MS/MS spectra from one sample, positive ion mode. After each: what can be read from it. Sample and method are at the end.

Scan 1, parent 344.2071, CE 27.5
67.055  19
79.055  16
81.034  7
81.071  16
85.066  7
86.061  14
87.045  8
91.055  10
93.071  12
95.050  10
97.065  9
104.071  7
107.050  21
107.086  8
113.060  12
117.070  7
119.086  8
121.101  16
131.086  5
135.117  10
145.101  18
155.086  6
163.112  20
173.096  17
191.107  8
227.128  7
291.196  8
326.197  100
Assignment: The ion is C17H30NO6+. Confidence 0.95.

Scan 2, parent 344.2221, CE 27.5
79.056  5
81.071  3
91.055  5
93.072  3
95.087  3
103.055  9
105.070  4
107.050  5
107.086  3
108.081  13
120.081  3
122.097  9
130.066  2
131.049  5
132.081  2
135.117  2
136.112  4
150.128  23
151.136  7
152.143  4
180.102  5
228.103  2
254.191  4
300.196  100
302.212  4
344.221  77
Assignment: The ion is C21H30NO3+. Confidence 0.97.

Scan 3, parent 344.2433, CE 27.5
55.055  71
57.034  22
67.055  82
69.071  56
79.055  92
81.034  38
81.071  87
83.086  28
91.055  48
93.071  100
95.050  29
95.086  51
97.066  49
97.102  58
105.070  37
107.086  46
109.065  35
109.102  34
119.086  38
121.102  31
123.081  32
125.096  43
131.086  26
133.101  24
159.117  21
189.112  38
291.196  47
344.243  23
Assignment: Ion C18H34NO5+, likely [M+NH4]+ of C18H30O5; structure open. Confidence 0.95.

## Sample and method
Source given for the study: Broussonetia papyrifera
MS platform: Q Exactive
Title: Reference metabolome of Broussonetia papyrifera, several tissues, redundant spectra removed
